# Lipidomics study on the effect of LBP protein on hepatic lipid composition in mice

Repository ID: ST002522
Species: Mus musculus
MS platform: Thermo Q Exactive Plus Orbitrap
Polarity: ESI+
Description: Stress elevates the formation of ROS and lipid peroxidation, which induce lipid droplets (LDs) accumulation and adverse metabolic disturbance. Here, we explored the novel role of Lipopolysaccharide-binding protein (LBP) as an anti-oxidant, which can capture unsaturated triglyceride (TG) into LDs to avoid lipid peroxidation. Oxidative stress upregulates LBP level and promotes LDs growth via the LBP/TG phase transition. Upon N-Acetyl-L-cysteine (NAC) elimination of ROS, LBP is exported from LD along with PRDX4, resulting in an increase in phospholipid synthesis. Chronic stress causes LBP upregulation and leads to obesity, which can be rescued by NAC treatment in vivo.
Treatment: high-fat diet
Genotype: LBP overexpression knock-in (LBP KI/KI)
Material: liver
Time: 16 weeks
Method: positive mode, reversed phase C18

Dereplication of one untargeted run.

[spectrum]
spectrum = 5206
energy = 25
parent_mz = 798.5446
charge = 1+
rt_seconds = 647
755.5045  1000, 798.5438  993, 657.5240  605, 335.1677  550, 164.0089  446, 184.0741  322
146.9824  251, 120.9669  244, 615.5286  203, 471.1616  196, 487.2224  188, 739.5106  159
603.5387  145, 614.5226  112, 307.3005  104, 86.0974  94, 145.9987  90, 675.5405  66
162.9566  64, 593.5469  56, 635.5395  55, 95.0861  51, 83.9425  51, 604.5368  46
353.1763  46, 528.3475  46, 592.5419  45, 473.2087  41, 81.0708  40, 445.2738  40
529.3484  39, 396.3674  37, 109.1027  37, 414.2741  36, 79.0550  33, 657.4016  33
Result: The ion is C45H78NNaO7P+. Likely class: Glycerophospholipids.
Peak formulas, by exact mass: 798.5438 = C45H78NNaO7P+ precursor; 755.5045 = C43H73NaO7P+ (loss of C2H5N); 473.2087 = C24H35NaO6P+; 335.1677 = C22H23O3+; 307.3005 = C19H40NaO+; 164.0089 = C2H8NNaO4P+; 146.9824 = C2H5NaO4P+; 145.9987 = C2H6NNaO3P+; 95.0861 = C7H11+; 86.0974 = C5H12N+; 81.0708 = C6H9+

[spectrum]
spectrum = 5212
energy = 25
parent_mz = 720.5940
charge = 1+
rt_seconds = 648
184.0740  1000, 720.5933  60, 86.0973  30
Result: The ion is C40H83NO7P+. Likely class: Glycerophospholipids.
Peak formulas, by exact mass: 720.5933 = C40H83NO7P+ precursor; 184.0740 = C5H15NO4P+

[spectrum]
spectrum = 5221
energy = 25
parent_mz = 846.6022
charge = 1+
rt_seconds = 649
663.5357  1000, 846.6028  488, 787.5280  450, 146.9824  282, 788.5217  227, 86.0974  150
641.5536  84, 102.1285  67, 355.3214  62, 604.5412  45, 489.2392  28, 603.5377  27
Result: Best ion formula, uncertain: C47H86NNaO8P+.
Peak formulas, by exact mass: 846.6028 = C47H86NNaO8P+ precursor; 787.5280 = C44H77NaO8P+ (loss of C3H9N); 146.9824 = C2H5NaO4P+; 102.1285 = C6H16N+; 86.0974 = C5H12N+

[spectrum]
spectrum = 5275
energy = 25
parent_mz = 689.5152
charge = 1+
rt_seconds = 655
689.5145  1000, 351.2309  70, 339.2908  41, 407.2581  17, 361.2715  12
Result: Best ion formula, uncertain: C43H70NaO5+.
Peak formulas, by exact mass: 689.5145 = C43H70NaO5+ precursor; 407.2581 = C25H36NaO3+; 351.2309 = C22H32NaO2+

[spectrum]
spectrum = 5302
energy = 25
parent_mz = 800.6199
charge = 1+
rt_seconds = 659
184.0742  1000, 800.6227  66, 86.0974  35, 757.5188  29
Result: The ion is C45H87NO8P+. Likely class: Glycerophospholipids.
Peak formulas, by exact mass: 800.6227 = C45H87NO8P+ precursor; 184.0742 = C5H15NO4P+
